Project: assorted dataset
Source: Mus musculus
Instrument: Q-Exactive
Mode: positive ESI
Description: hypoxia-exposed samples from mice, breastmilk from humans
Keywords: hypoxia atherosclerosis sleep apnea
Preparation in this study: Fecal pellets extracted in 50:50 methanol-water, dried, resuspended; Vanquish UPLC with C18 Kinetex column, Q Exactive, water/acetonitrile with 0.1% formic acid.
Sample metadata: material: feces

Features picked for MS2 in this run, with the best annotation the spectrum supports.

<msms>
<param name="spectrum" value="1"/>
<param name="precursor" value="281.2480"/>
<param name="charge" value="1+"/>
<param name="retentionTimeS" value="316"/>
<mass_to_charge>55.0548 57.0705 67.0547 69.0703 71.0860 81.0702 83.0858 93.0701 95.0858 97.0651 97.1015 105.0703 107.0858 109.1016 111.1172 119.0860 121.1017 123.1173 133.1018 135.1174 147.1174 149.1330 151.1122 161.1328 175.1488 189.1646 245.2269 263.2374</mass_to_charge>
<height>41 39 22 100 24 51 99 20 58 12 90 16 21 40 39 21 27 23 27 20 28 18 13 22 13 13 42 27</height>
<annotation>"C4H7+" "C4H9+" "C5H7+" "C5H9+" "C5H11+" "C6H9+" "C6H11+ (loss of C12H22O2)" "C7H9+ (loss of C11H24O2)" "C7H11+ (loss of C11H22O2)" "C6H9O+ (loss of C12H24O)" "C7H13+ (loss of C11H20O2)" "C8H9+ (loss of C10H24O2)" "C8H11+ (loss of C10H22O2)" "C8H13+ (loss of C10H20O2)" "C8H15+ (loss of C10H18O2)" "C9H11+ (loss of C9H22O2)" "C9H13+ (loss of C9H20O2)" "C9H15+ (loss of C9H18O2)" "C10H13+ (loss of C8H20O2)" "C10H15+ (loss of C8H18O2)" "C11H15+ (loss of C7H18O2)" "C11H17+ (loss of C7H16O2)" "C10H15O+ (loss of C8H18O)" "" "" "" "C18H29+ (loss of 2 H2O)" "C18H31O+ (loss of H2O)"</annotation>
</msms>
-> Composition C18H33O2+; not identified further. Class: Fatty Acyls.

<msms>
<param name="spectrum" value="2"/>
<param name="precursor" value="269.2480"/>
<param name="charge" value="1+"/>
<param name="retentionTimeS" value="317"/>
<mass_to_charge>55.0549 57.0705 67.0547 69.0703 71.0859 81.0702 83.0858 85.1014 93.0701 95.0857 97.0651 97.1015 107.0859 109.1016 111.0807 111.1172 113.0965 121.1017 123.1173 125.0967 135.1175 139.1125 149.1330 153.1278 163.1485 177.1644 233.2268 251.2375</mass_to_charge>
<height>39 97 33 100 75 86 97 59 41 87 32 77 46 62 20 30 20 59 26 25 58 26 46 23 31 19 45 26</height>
<annotation>"C4H7+" "C4H9+" "C5H7+" "C5H9+" "C5H11+ (loss of C12H22O2)" "C6H9+ (loss of C11H24O2)" "C6H11+ (loss of C11H22O2)" "C6H13+ (loss of C11H20O2)" "C7H9+ (loss of C10H24O2)" "C7H11+ (loss of C10H22O2)" "C6H9O+ (loss of C11H24O)" "C7H13+ (loss of C10H20O2)" "C8H11+ (loss of C9H22O2)" "C8H13+ (loss of C9H20O2)" "C7H11O+ (loss of C10H22O)" "C8H15+ (loss of C9H18O2)" "C7H13O+ (loss of C10H20O)" "C9H13+ (loss of C8H20O2)" "C9H15+ (loss of C8H18O2)" "C8H13O+ (loss of C9H20O)" "C10H15+ (loss of C7H18O2)" "C9H15O+ (loss of C8H18O)" "" "C10H17O+ (loss of C7H16O)" "" "" "C17H29+ (loss of 2 H2O)" "C17H31O+ (loss of H2O)"</annotation>
</msms>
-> Composition C17H33O2+; not identified further. Class: Fatty Acyls.
Candidates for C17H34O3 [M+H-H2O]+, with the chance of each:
- methyl 7-hydroxyhexadecanoate, CCCCCCCCCC(O)CCCCCC(=O)OC (0.07)
- methyl 10-hydroxyhexadecanoate, CCCCCCC(O)CCCCCCCCC(=O)OC (0.07)
- methyl 8-hydroxyhexadecanoate, CCCCCCCCC(O)CCCCCCC(=O)OC (0.06)
- methyl 6-hydroxyhexadecanoate, CCCCCCCCCCC(O)CCCCC(=O)OC (0.05)
- methyl 9-hydroxyhexadecanoate, CCCCCCCC(O)CCCCCCCC(=O)OC (0.03)
- not listed (0.72)

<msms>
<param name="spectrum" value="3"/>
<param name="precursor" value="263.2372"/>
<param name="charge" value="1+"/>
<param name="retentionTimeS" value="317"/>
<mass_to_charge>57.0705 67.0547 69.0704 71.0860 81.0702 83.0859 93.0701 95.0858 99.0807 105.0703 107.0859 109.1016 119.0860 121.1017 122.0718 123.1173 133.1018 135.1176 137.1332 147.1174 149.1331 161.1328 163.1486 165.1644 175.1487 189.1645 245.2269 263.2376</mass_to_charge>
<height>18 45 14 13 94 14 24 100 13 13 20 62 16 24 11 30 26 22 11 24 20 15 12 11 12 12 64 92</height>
<annotation>"C4H9+" "C5H7+ (loss of C13H24O)" "C5H9+ (loss of C13H22O)" "C5H11+ (loss of C13H20O)" "C6H9+ (loss of C12H22O)" "C6H11+ (loss of C12H20O)" "C7H9+ (loss of C11H22O)" "C7H11+ (loss of C11H20O)" "C6H11O+ (loss of C12H20)" "C8H9+ (loss of C10H22O)" "C8H11+ (loss of C10H20O)" "C8H13+ (loss of C10H18O)" "C9H11+ (loss of C9H20O)" "C9H13+ (loss of C9H18O)" "" "C9H15+ (loss of C9H16O)" "C10H13+ (loss of C8H18O)" "C10H15+ (loss of C8H16O)" "C10H17+ (loss of C8H14O)" "C11H15+ (loss of C7H16O)" "C11H17+ (loss of C7H14O)" "C12H17+ (loss of C6H14O)" "C12H19+ (loss of C6H12O)" "C12H21+ (loss of C6H10O)" "C13H19+ (loss of C5H12O)" "C14H21+ (loss of C4H10O)" "C18H29+ (loss of H2O)" "C18H31O+ (precursor)"</annotation>
</msms>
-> Composition C18H31O+; not identified further. Class: Fatty Acyls. May be an in-source fragment of 1.

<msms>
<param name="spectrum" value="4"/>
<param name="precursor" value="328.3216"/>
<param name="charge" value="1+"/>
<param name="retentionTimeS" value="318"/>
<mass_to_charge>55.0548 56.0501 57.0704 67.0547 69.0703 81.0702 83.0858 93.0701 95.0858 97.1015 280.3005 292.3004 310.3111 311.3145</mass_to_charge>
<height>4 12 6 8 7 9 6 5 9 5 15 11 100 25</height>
<annotation>"C4H7+" "C3H6N+" "C4H9+" "C5H7+" "C5H9+" "C6H9+" "C6H11+" "C7H9+" "C7H11+" "C7H13+" "C19H38N+ (loss of CH4O2)" "C20H38N+ (loss of 2 H2O)" "C20H40NO+ (loss of H2O)" ""</annotation>
</msms>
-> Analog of SPB 17:1;O2; mass difference +42.0470, +C3H6. So [M+H]+ of C20H41NO2. Most simply C3H6 more (longer chain), position undetermined. The scaffold is a hypothesis.

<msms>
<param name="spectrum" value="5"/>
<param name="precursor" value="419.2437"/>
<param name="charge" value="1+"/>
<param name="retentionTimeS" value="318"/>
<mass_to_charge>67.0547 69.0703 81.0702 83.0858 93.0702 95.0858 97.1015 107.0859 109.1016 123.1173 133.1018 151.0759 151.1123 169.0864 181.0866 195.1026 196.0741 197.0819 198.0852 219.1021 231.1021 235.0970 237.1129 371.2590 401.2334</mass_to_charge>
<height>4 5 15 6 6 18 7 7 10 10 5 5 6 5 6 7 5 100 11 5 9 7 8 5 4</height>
<annotation>"C5H7+" "C5H9+" "C6H9+" "C6H11+" "C7H9+" "C7H11+" "C7H13+" "C8H11+" "C8H13+" "C9H15+" "C10H13+" "C9H11O2+" "C10H15O+" "C9H13O3+" "C10H13O3+" "C11H15O3+" "" "C10H13O4+" "" "C13H15O3+" "C14H15O3+ (loss of C10H20O3)" "C13H15O4+ (loss of C11H20O2)" "C13H17O4+ (loss of C11H18O2)" "" "C24H33O5+ (loss of H2O)"</annotation>
</msms>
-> Composition C24H35O6+; not identified further. Class: Prenol lipids.

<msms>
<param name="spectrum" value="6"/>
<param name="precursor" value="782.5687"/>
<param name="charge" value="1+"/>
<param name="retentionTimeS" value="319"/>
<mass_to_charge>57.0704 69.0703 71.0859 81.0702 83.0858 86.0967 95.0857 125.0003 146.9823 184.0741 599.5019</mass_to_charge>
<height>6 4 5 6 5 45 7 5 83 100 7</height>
<annotation>"C4H9+" "C5H9+" "C5H11+" "C6H9+" "C6H11+" "C5H12N+" "C7H11+" "" "C2H5NaO4P+" "" "C37H68NaO4+ (loss of C5H14NO4P)"</annotation>
</msms>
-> Composition C42H82NNaO8P+; not identified further. Class: Glycerophospholipids.

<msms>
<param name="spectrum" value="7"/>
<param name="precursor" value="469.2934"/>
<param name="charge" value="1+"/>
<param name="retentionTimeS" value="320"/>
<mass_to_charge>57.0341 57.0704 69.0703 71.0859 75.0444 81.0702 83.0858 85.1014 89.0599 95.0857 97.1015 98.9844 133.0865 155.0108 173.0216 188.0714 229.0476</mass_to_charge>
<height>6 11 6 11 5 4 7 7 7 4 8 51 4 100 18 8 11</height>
<annotation>"C3H5O+" "C4H9+" "C5H9+" "C5H11+" "C3H7O2+" "C6H9+" "C6H11+" "C6H13+" "C4H9O2+" "C7H11+" "C7H13+" "H4O4P+" "C6H13O3+" "C3H8O5P+" "C3H10O6P+" "" "C6H14O7P+"</annotation>
</msms>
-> Lipid LPG O-16:1 (C22H45O8P, [M+H]+); chains and positions are not fixed.

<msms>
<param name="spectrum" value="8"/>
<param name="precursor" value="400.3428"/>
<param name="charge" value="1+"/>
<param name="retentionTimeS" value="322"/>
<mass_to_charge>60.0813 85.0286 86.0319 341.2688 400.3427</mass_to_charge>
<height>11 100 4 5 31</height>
<annotation>"C3H10N+" "C4H5O2+" "" "C20H37O4+ (loss of C3H9N)" "C23H46NO4+ (precursor)"</annotation>
</msms>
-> Composition C23H46NO4+; not identified further. Class: Fatty Acyls.

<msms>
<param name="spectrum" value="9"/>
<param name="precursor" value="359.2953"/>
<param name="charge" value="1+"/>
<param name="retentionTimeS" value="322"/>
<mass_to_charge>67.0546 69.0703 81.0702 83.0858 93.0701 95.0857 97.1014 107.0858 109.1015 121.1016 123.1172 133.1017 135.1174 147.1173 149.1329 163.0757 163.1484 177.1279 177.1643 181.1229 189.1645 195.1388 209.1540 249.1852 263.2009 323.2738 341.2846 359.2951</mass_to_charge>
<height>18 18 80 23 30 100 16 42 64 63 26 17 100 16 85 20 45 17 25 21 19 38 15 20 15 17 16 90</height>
<annotation>"C5H7+" "C5H9+" "C6H9+" "C6H11+" "C7H9+" "C7H11+" "C7H13+" "C8H11+" "C8H13+" "C9H13+" "C9H15+" "C10H13+" "C10H15+" "C11H15+" "C11H17+" "" "C12H19+ (loss of C12H20O2)" "C12H17O+ (loss of C12H22O)" "C13H21+ (loss of C11H18O2)" "C11H17O2+ (loss of C13H22)" "C14H21+ (loss of C10H18O2)" "C12H19O2+ (loss of C12H20)" "C13H21O2+ (loss of C11H18)" "C16H25O2+ (loss of C8H14)" "C17H27O2+ (loss of C7H12)" "C24H35+ (loss of 2 H2O)" "C24H37O+ (loss of H2O)" "C24H39O2+ (precursor)"</annotation>
</msms>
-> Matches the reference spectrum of Lithocholic acid. Formula C24H40O3, ion [M+H-H2O]+, structure CC(CCC(=O)O)C1CCC2C3CCC4CC(O)CCC4(C)C3CCC12C. Regioisomers cannot be ruled out by MS2. Class: Lipids and lipid-like molecules / Steroids and steroid derivatives.

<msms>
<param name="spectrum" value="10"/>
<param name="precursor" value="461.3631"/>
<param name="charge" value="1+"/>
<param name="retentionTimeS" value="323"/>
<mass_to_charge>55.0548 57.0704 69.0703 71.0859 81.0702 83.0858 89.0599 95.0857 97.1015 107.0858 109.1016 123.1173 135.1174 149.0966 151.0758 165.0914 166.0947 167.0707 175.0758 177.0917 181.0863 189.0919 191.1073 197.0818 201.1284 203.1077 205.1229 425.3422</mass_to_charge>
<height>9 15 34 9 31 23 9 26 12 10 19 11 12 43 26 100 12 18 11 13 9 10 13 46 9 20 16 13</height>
<annotation>"C4H7+" "C4H9+" "C5H9+" "C5H11+" "C6H9+" "C6H11+" "" "C7H11+" "C7H13+" "C8H11+" "C8H13+" "C9H15+" "C10H15+" "C10H13O+" "C9H11O2+" "C10H13O2+" "" "C9H11O3+" "C11H11O2+" "C11H13O2+" "C10H13O3+" "C12H13O2+" "C12H15O2+" "C10H13O4+" "C14H17O+" "C13H15O2+" "C13H17O2+" "C29H45O2+ (loss of 2 H2O)"</annotation>
</msms>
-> Composition C29H49O4+; not identified further. Class: Prenol lipids.

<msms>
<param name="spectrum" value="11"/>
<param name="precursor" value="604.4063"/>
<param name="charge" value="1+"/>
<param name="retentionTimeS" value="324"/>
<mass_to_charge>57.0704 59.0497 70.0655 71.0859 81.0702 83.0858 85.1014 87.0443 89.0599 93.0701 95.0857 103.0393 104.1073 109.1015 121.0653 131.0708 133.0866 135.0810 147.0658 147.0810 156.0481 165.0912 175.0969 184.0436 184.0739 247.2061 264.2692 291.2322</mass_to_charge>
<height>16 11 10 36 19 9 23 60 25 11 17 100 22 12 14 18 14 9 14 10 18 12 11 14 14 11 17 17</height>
<annotation>"C4H9+" "C3H7O+" "" "C5H11+" "C6H9+" "C6H11+" "C6H13+" "C4H7O2+" "C4H9O2+" "C7H9+" "C7H11+" "C4H7O3+" "" "C8H13+" "C8H9O+" "C6H11O3+" "C6H13O3+" "C9H11O+" "C6H11O4+" "C10H11O+" "" "C10H13O2+" "C8H15O4+" "" "C9H12O4+•" "C17H27O+" "C18H34N+" "C19H31O2+"</annotation>
</msms>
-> Composition C31H58NO10+; not identified further. Class: Phenol ethers.

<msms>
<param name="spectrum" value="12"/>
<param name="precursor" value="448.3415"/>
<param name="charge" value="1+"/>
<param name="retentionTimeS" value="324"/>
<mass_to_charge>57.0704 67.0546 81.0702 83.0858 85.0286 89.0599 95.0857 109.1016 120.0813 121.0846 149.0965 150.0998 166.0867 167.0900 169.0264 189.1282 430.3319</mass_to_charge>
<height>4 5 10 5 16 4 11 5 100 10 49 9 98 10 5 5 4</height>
<annotation>"C4H9+" "C5H7+" "C6H9+" "C6H11+" "C4H5O2+" "" "C7H11+" "C8H13+" "C8H10N+" "" "C10H13O+" "" "C9H12NO2+" "" "" "C13H17O+" "C27H44NO3+ (loss of H2O)"</annotation>
</msms>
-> Composition C27H46NO4+; not identified further. Class: Carboxylic acids and derivatives.

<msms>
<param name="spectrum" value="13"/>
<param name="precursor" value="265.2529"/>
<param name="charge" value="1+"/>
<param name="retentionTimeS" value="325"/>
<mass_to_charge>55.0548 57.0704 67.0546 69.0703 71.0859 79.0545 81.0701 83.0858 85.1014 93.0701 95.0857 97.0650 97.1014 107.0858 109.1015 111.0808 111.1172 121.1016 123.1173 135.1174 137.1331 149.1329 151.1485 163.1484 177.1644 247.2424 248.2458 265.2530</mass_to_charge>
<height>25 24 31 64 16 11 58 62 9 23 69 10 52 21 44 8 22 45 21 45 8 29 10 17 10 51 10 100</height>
<annotation>"C4H7+" "C4H9+" "C5H7+ (loss of C13H26O)" "C5H9+ (loss of C13H24O)" "C5H11+ (loss of C13H22O)" "C6H7+ (loss of C12H26O)" "C6H9+ (loss of C12H24O)" "C6H11+ (loss of C12H22O)" "C6H13+ (loss of C12H20O)" "C7H9+ (loss of C11H24O)" "C7H11+ (loss of C11H22O)" "C6H9O+ (loss of C12H24)" "C7H13+ (loss of C11H20O)" "C8H11+ (loss of C10H22O)" "C8H13+ (loss of C10H20O)" "C7H11O+ (loss of C11H22)" "C8H15+ (loss of C10H18O)" "C9H13+ (loss of C9H20O)" "C9H15+ (loss of C9H18O)" "C10H15+ (loss of C8H18O)" "C10H17+ (loss of C8H16O)" "C11H17+ (loss of C7H16O)" "C11H19+ (loss of C7H14O)" "C12H19+ (loss of C6H14O)" "C13H21+ (loss of C5H12O)" "C18H31+ (loss of H2O)" "" "C18H33O+ (precursor)"</annotation>
</msms>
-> Composition C18H33O+; not identified further. Class: Fatty Acyls.

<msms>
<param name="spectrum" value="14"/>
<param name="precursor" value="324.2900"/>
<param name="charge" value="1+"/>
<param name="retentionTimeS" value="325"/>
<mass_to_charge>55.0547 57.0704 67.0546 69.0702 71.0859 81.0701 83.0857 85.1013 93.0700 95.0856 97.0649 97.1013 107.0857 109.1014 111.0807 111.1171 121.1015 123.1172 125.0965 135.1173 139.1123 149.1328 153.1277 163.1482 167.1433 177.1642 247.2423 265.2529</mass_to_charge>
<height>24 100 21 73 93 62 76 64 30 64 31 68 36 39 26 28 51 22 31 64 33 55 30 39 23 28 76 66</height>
<annotation>"C4H7+" "C4H9+" "C5H7+" "C5H9+" "C5H11+" "C6H9+" "C6H11+" "C6H13+" "C7H9+" "C7H11+" "C6H9O+" "C7H13+" "C8H11+" "C8H13+" "C7H11O+" "C8H15+" "C9H13+" "C9H15+" "C8H13O+ (loss of C12H25NO)" "C10H15+ (loss of C10H23NO2)" "C9H15O+ (loss of C11H23NO)" "C11H17+ (loss of C9H21NO2)" "C10H17O+ (loss of C10H21NO)" "C12H19+ (loss of C8H19NO2)" "C11H19O+ (loss of C9H19NO)" "C13H21+ (loss of C7H17NO2)" "C18H31+ (loss of C2H7NO2)" "C18H33O+ (loss of C2H5NO)"</annotation>
</msms>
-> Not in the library, but it fragments like FA 18:1 amide offset by +42.0106 = +C2H2O. Ion C20H38NO2+, neutral C20H37NO2. Suggests an acetyl group added. The link is tentative.

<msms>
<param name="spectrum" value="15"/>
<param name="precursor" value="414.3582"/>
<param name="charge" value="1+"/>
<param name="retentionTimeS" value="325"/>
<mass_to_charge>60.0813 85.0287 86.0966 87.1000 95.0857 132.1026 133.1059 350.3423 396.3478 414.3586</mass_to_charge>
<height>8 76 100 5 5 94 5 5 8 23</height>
<annotation>"C3H10N+" "C4H5O2+" "C5H12N+" "" "C7H11+" "C6H14NO2+" "" "C23H44NO+ (loss of CH2O2 + H2O)" "C24H46NO3+ (loss of H2O)" "C24H48NO4+ (precursor)"</annotation>
</msms>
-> CAR 17:0, C24H47NO4, [M+H]+; acylcarnitine by its class-specific fragments.

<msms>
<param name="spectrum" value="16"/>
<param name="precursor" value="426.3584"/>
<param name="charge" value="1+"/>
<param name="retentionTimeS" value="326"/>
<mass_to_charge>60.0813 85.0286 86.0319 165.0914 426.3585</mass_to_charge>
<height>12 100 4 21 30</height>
<annotation>"C3H10N+" "C4H5O2+" "" "C10H13O2+" "C25H48NO4+ (precursor)"</annotation>
</msms>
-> Composition C25H48NO4+; not identified further. Class: Fatty Acyls.

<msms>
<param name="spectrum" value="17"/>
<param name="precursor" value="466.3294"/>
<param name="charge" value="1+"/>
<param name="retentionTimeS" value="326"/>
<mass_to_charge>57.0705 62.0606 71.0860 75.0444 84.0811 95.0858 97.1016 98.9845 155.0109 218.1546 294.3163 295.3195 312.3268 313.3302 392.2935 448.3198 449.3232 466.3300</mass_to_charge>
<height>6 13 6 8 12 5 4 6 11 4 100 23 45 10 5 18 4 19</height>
<annotation>"C4H9+" "C2H8NO+" "C5H11+" "C3H7O2+" "C5H10N+" "C7H11+" "C7H13+" "H4O4P+" "C3H8O5P+" "C14H20NO+" "C20H40N+ (loss of C3H9O6P)" "" "C20H42NO+ (loss of C3H7O5P)" "" "C20H43NO4P+ (loss of C3H6O2)" "C23H47NO5P+ (loss of H2O)" "" "C23H49NO6P+ (precursor)"</annotation>
</msms>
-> C23H49NO6P+; most likely C23H48NO6P as [M+H]+. No structure assigned.

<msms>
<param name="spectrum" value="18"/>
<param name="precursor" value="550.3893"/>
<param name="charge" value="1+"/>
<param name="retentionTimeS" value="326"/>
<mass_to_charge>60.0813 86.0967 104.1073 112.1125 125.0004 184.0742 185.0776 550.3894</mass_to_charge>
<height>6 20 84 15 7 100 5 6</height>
<annotation>"C3H10N+" "C5H12N+" "C5H14NO+" "C7H14N+" "C2H6O4P+" "C5H15NO4P+" "" "C28H57NO7P+ (precursor)"</annotation>
</msms>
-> Level 3: LPC 20:1 | C28H56NO7P | [M+H]+.

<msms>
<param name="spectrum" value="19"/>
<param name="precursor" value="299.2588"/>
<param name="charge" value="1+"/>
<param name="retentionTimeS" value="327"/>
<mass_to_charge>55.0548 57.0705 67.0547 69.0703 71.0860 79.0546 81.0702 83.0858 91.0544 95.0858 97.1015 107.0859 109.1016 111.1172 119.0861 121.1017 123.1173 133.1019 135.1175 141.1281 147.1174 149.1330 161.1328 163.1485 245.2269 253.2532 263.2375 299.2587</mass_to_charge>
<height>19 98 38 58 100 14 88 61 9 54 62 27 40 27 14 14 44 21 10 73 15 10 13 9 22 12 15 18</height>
<annotation>"C4H7+" "C4H9+" "C5H7+" "C5H9+" "C5H11+" "C6H7+" "C6H9+" "C6H11+" "C7H7+" "C7H11+" "C7H13+" "C8H11+ (loss of C10H24O3)" "C8H13+ (loss of C10H22O3)" "C8H15+ (loss of C10H20O3)" "C9H11+ (loss of C9H24O3)" "C9H13+ (loss of C9H22O3)" "C9H15+ (loss of C9H20O3)" "C10H13+ (loss of C8H22O3)" "C10H15+ (loss of C8H20O3)" "C9H17O+ (loss of C9H18O2)" "C11H15+ (loss of C7H20O3)" "C11H17+ (loss of C7H18O3)" "C12H17+ (loss of C6H18O3)" "C12H19+ (loss of C6H16O3)" "C18H29+ (loss of 3 H2O)" "C17H33O+ (loss of CH2O2)" "C18H31O+ (loss of 2 H2O)" "C18H35O3+ (precursor)"</annotation>
</msms>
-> Composition C18H35O3+; not identified further. Class: Fatty Acyls.

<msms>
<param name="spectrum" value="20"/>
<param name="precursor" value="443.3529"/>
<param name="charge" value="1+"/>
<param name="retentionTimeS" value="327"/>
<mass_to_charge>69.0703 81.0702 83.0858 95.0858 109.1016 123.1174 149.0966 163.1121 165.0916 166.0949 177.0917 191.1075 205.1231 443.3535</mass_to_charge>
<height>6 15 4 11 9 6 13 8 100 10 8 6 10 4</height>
<annotation>"C5H9+" "C6H9+" "C6H11+" "C7H11+" "C8H13+" "C9H15+" "C10H13O+" "C11H15O+" "C10H13O2+" "" "C11H13O2+" "C12H15O2+" "C13H17O2+" "C29H47O3+ (precursor)"</annotation>
</msms>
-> Composition C29H47O3+; not identified further. Class: Prenol lipids.

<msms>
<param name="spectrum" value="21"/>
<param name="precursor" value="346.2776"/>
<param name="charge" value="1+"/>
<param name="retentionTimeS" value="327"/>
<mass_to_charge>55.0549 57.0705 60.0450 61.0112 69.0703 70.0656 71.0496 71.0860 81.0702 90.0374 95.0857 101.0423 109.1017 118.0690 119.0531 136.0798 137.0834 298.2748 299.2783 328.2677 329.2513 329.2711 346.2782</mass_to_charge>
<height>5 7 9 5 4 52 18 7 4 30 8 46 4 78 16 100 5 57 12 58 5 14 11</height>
<annotation>"C4H7+" "C4H9+" "C2H6NO+" "C2H5S+" "C5H9+" "C4H8N+" "C4H7O+" "C5H11+" "C6H9+" "C3H8NS+" "C7H11+" "C5H9S+" "C8H13+" "C5H12NS+" "C5H11OS+" "C5H14NOS+" "" "C18H36NO2+ (loss of CH4S)" "" "C19H38NOS+ (loss of H2O)" "C19H37O2S+ (loss of NH3)" "" "C19H40NO2S+ (precursor)"</annotation>
</msms>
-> C19H40NO2S+; most likely C19H39NO2S as [M+H]+. No structure assigned.

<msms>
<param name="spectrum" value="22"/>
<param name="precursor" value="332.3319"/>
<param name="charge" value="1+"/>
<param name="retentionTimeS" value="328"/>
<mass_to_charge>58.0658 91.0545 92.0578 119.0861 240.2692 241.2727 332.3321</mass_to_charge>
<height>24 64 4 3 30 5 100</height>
<annotation>"C3H8N+" "C7H7+" "" "C9H11+" "C16H34N+ (loss of C7H8)" "" "C23H42N+ (precursor)"</annotation>
</msms>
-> Composition C23H42N+; not identified further. Class: Benzene and substituted derivatives.
